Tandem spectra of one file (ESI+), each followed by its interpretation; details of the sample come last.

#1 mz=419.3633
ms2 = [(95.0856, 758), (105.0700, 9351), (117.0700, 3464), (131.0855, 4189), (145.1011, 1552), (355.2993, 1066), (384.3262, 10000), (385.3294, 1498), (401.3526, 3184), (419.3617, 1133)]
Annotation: Likely formula C26H46N2O2 ([M+H]+, ion C26H47N2O2+). RT = 141 s.
Fragment ions: 95.0856 C7H11+ | 105.0700 C8H9+ | 117.0700 C9H9+ | 131.0855 C10H11+ | 145.1011 C11H13+ | 355.2993 C25H39O+ (CH8N2O lost) | 384.3262 C26H42NO+ (H2O + NH3 lost) | 401.3526 C26H45N2O+ (H2O lost) | 419.3617 C26H47N2O2+ (precursor)

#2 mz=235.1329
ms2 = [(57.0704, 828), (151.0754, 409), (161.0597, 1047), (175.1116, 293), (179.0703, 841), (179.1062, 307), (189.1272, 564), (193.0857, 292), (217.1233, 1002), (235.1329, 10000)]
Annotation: The ion is C14H19O3+. RT = 146 s.
Fragment ions: 57.0704 C4H9+ (C10H10O3 lost) | 151.0754 C9H11O2+ (C5H8O lost) | 161.0597 C10H9O2+ (C4H10O lost) | 175.1116 C12H15O+ (C2H4O2 lost) | 179.0703 C10H11O3+ (C4H8 lost) | 179.1062 C11H15O2+ (C3H4O lost) | 189.1272 C13H17O+ (CH2O2 lost) | 193.0857 C11H13O3+ (C3H6 lost) | 217.1233 C14H17O2+ (H2O lost) | 235.1329 C14H19O3+ (precursor)

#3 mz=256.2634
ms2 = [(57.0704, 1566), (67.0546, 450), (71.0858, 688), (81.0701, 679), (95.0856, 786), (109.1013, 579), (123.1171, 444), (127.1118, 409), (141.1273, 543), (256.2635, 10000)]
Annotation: Likely formula C16H33NO ([M+H]+, ion C16H34NO+). RT = 138 s.
Fragment ions: 57.0704 C4H9+ (C12H25NO lost) | 67.0546 C5H7+ (C11H27NO lost) | 71.0858 C5H11+ (C11H23NO lost) | 81.0701 C6H9+ (C10H25NO lost) | 95.0856 C7H11+ (C9H23NO lost) | 109.1013 C8H13+ (C8H21NO lost) | 123.1171 C9H15+ (C7H19NO lost) | 127.1118 C8H15O+ (C8H19N lost) | 141.1273 C9H17O+ (C7H17N lost) | 256.2635 C16H34NO+ (precursor)

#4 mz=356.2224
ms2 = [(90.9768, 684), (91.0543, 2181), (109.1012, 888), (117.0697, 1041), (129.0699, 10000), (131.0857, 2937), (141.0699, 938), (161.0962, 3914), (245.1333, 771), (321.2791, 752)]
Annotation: Likely formula C22H26O3 ([M+NH4]+, ion C22H30NO3+). RT = 158 s.
Fragment ions: 91.0543 C7H7+ | 109.1012 C8H13+ | 117.0697 C9H9+ | 129.0699 C10H9+ | 131.0857 C10H11+ | 141.0699 C11H9+ | 161.0962 C11H13O+ (C11H17NO2 lost) | 245.1333 C19H17+ (C3H13NO3 lost)

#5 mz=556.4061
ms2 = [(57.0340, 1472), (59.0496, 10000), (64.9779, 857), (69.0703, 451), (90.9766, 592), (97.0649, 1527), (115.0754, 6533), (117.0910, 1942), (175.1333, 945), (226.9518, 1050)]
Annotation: Likely formula C27H54O10 ([M+NH4]+, ion C27H58NO10+). Class: Organooxygen compounds. RT = 142 s.
Candidates for C27H54O10 [M+NH4]+, with the chance of each: CC(O)COC(C)COC(C)COC(C)COC(C)COC(C)COC(C)COC(C)COCC1CO1 (in silico), p=0.11 | CC(CO)OCC(C)OCC(C)OCC(C)OCC(C)OCC(C)OCC(C)OCC(C)OCC1CO1 (in silico), p=0.03 | something else, p=0.86
Fragment ions: 57.0340 C3H5O+ | 59.0496 C3H7O+ | 69.0703 C5H9+ | 97.0649 C6H9O+ | 115.0754 C6H11O2+ | 117.0910 C6H13O2+ | 175.1333 C9H19O3+

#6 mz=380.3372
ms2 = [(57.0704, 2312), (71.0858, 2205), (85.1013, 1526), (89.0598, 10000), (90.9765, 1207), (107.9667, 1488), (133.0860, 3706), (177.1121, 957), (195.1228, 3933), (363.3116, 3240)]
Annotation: [M+NH4]+ of C20H42O5: 3,6,9,12-Tetraoxatetracosan-1-ol, CCCCCCCCCCCCOCCOCCOCCOCCO, or an isomer much like it. Class: Organooxygen compounds. RT = 161 s.
Candidates for C20H42O5 [M+NH4]+, with the chance of each: 3,6,9,12-Tetraoxatetracosan-1-ol, CCCCCCCCCCCCOCCOCCOCCOCCO, p=0.42 | something else, p=0.58
Fragment ions: 57.0704 C4H9+ | 71.0858 C5H11+ | 85.1013 C6H13+ | 195.1228 C8H19O5+ (C12H27N lost) | 363.3116 C20H43O5+ (NH3 lost)

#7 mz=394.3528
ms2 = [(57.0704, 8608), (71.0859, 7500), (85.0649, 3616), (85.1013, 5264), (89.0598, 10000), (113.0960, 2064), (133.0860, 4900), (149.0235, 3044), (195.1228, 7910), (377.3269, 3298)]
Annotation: Likely formula C21H44O5 ([M+NH4]+, ion C21H48NO5+). Class: Organooxygen compounds. RT = 160 s.
Candidates for C21H44O5 [M+NH4]+, with the chance of each: 2-[2-[2-(2-tridecoxyethoxy)ethoxy]ethoxy]ethanol, CCCCCCCCCCCCCOCCOCCOCCOCCO, p=0.30 | 2-[2-[2-[2-(11-methyldodecoxy)ethoxy]ethoxy]ethoxy]ethanol, CC(C)CCCCCCCCCCOCCOCCOCCOCCO, p=0.05 | something else, p=0.65
Fragment ions: 57.0704 C4H9+ | 71.0859 C5H11+ | 85.0649 C5H9O+ | 85.1013 C6H13+ | 113.0960 C7H13O+ | 195.1228 C8H19O5+ (C13H29N lost) | 377.3269 C21H45O5+ (NH3 lost)

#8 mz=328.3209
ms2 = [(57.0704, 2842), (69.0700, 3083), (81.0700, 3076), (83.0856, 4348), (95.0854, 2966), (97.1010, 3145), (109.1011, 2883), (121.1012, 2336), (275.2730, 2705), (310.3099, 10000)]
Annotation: The ion is C20H42NO2+. RT = 159 s.
Fragment ions: 57.0704 C4H9+ | 69.0700 C5H9+ | 81.0700 C6H9+ | 83.0856 C6H11+ | 95.0854 C7H11+ | 97.1010 C7H13+ | 109.1011 C8H13+ | 121.1012 C9H13+ | 275.2730 C20H35+ (2 H2O + NH3 lost) | 310.3099 C20H40NO+ (H2O lost)

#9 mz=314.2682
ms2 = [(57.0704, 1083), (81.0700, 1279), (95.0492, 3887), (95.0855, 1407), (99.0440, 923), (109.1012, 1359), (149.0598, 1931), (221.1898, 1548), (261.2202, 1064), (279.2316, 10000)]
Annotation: Likely formula C18H32O3 ([M+NH4]+, ion C18H36NO3+). RT = 150 s.
Fragment ions: 57.0704 C4H9+ | 81.0700 C6H9+ | 95.0492 C6H7O+ | 95.0855 C7H11+ | 99.0440 C5H7O2+ | 109.1012 C8H13+ | 221.1898 C15H25O+ (C3H11NO2 lost) | 261.2202 C18H29O+ (2 H2O + NH3 lost) | 279.2316 C18H31O2+ (H2O + NH3 lost)

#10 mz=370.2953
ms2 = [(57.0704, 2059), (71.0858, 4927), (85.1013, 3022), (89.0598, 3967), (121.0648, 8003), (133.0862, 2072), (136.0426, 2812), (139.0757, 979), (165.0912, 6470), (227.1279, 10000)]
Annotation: Likely formula C21H36O4 ([M+NH4]+, ion C21H40NO4+). Class: Phenol ethers. RT = 158 s.
Candidates for C21H36O4 [M+NH4]+, with the chance of each: CCCCCCC(C)(C)c1ccc(OCCOCCOCCO)cc1, p=0.29 | something else, p=0.71
Fragment ions: 57.0704 C4H9+ | 71.0858 C5H11+ | 85.1013 C6H13+ | 121.0648 C8H9O+ | 139.0757 C8H11O2+ | 165.0912 C10H13O2+ | 227.1279 C12H19O4+ (C9H21N lost)

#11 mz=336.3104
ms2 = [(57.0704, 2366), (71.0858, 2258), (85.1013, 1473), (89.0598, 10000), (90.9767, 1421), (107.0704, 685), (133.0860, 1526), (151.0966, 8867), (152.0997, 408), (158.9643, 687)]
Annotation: [M+NH4]+ of C18H38O4: Triethylene Glycol Monododecyl Ether, CCCCCCCCCCCCOCCOCCOCCO, or an isomer much like it. Class: Organooxygen compounds. RT = 160 s.
Candidates for C18H38O4 [M+NH4]+, with the chance of each: Triethylene Glycol Monododecyl Ether, CCCCCCCCCCCCOCCOCCOCCO, p=0.38 | 2-[2-(2-dodecan-2-yloxyethoxy)ethoxy]ethanol, CCCCCCCCCCC(C)OCCOCCOCCO, p=0.05 | 2-[2-(2-dodecan-3-yloxyethoxy)ethoxy]ethanol, CCCCCCCCCC(CC)OCCOCCOCCO, p=0.04 | something else, p=0.53
Fragment ions: 57.0704 C4H9+ | 71.0858 C5H11+ | 85.1013 C6H13+ | 107.0704 C4H11O3+ | 151.0966 C6H15O4+ (C12H27N lost)

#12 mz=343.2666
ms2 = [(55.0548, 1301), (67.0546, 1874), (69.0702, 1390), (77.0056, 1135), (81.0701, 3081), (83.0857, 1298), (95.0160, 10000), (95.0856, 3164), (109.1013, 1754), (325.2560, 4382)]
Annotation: Tentative composition C20H39O2S+. RT = 145 s.
Fragment ions: 55.0548 C4H7+ | 67.0546 C5H7+ | 69.0702 C5H9+ | 77.0056 C2H5OS+ | 81.0701 C6H9+ | 83.0857 C6H11+ | 95.0160 C2H7O2S+ | 95.0856 C7H11+ | 109.1013 C8H13+ | 325.2560 C20H37OS+ (H2O lost)

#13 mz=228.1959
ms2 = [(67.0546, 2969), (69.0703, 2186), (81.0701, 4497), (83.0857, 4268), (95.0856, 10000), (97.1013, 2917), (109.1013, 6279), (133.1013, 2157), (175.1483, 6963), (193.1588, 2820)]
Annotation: The ion is C13H26NO2+. Class: Fatty Acyls. RT = 138 s.
Fragment ions: 67.0546 C5H7+ (C8H19NO2 lost) | 69.0703 C5H9+ (C8H17NO2 lost) | 81.0701 C6H9+ (C7H17NO2 lost) | 83.0857 C6H11+ (C7H15NO2 lost) | 95.0856 C7H11+ (C6H15NO2 lost) | 97.1013 C7H13+ (C6H13NO2 lost) | 109.1013 C8H13+ (C5H13NO2 lost) | 133.1013 C10H13+ (C3H13NO2 lost) | 175.1483 C13H19+ (2 H2O + NH3 lost) | 193.1588 C13H21O+ (H2O + NH3 lost)

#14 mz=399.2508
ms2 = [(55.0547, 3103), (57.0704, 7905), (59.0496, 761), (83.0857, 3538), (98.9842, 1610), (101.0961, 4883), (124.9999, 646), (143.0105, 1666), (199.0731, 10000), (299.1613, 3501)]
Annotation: The ion is C18H40O7P+. Class: Organic phosphoric acids and derivatives. RT = 153 s.
Fragment ions: 55.0547 C4H7+ | 57.0704 C4H9+ | 59.0496 C3H7O+ | 83.0857 C6H11+ | 98.9842 H4O4P+ | 101.0961 C6H13O+ | 124.9999 C2H6O4P+ | 143.0105 C2H8O5P+ | 199.0731 C6H16O5P+ | 299.1613 C12H28O6P+ (C6H12O lost)

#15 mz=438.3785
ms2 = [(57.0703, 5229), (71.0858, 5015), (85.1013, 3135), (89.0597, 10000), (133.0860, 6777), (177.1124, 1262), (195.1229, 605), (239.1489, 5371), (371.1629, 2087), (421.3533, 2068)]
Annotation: Likely formula C23H48O6 ([M+NH4]+, ion C23H52NO6+). Class: Organooxygen compounds. RT = 160 s.
Candidates for C23H48O6 [M+NH4]+, with the chance of each: 2-[2-[2-[2-(2-tridecoxyethoxy)ethoxy]ethoxy]ethoxy]ethanol, CCCCCCCCCCCCCOCCOCCOCCOCCOCCO, p=0.30 | something else, p=0.70
Fragment ions: 57.0703 C4H9+ | 71.0858 C5H11+ | 85.1013 C6H13+ | 195.1229 C8H19O5+ | 239.1489 C10H23O6+ (C13H29N lost) | 421.3533 C23H49O6+ (NH3 lost)

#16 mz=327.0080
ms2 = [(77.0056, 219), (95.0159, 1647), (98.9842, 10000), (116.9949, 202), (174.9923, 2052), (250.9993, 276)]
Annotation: The ion is C9H19Cl3O4P+. Class: Organic phosphoric acids and derivatives. RT = 143 s

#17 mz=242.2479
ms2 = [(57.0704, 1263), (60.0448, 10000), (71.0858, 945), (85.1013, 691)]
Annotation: Likely formula C15H31NO ([M+H]+, ion C15H32NO+). RT = 159 s.
Candidates for C15H31NO [M+H]+, with the chance of each: N-tridecan-2-ylacetamide, CCCCCCCCCCCC(C)NC(C)=O, p=0.07 | N-tridecylacetamide, CCCCCCCCCCCCCNC(C)=O, p=0.07 | 6-Acetamidotridecane, CCCCCCCC(CCCCC)NC(C)=O, p=0.05 | something else, p=0.81
Fragment ions: 57.0704 C4H9+ (C11H23NO lost) | 60.0448 C2H6NO+ (C13H26 lost) | 71.0858 C5H11+ (C10H21NO lost) | 85.1013 C6H13+ (C9H19NO lost)

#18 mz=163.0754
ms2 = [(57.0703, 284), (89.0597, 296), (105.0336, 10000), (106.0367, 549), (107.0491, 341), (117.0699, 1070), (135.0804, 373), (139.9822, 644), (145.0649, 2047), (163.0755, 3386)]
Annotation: The ion is C10H11O2+. RT = 137 s.
Fragment ions: 105.0336 C7H5O+ (C3H6O lost) | 117.0699 C9H9+ (CH2O2 lost) | 145.0649 C10H9O+ (H2O lost) | 163.0755 C10H11O2+ (precursor)

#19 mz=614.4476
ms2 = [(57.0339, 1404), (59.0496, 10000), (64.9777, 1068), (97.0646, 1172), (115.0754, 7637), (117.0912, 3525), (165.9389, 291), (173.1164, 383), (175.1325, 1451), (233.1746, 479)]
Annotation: Likely formula C30H60O11 ([M+NH4]+, ion C30H64NO11+). Class: Organooxygen compounds. RT = 145 s.
Candidates for C30H60O11 [M+NH4]+, with the chance of each: CC(O)COC(C)COC(C)COC(C)COC(C)COC(C)COC(C)COC(C)COC(C)COCC1CO1 (in silico), p=0.16 | CC(CO)OCC(C)OCC(C)OCC(C)OCC(C)OCC(C)OCC(C)OCC(C)OCC(C)OCC1CO1 (in silico), p=0.06 | something else, p=0.78
Fragment ions: 57.0339 C3H5O+ | 59.0496 C3H7O+ | 97.0646 C6H9O+ | 115.0754 C6H11O2+ | 117.0912 C6H13O2+ | 175.1325 C9H19O3+ | 233.1746 C12H25O4+

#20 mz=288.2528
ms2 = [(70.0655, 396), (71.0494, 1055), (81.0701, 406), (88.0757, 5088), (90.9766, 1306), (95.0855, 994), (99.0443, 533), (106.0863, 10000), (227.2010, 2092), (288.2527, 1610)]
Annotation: C16H33NO3, seen as [M+H]+. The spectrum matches Lauryl diethanolamide, CCCCCCCCCCCC(=O)N(CCO)CCO (MSI level 2). Chain, branch and double-bond positions are not determined. Class: Lipids and lipid-like molecules > Fatty Acyls. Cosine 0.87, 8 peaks. RT = 146 s.
Fragment ions: 70.0655 C4H8N+ | 81.0701 C6H9+ | 88.0757 C4H10NO+ | 95.0855 C7H11+ (C9H23NO3 lost) | 106.0863 C4H12NO2+ (C12H22O lost) | 227.2010 C14H27O2+ (C2H7NO lost) | 288.2527 C16H34NO3+ (precursor)

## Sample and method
Acquired on: Q Exactive
Method: C18 RP UHPLC positive, Q Exactive
Run type: blank
Dataset: Neurogerm Core buffer-stored samples.
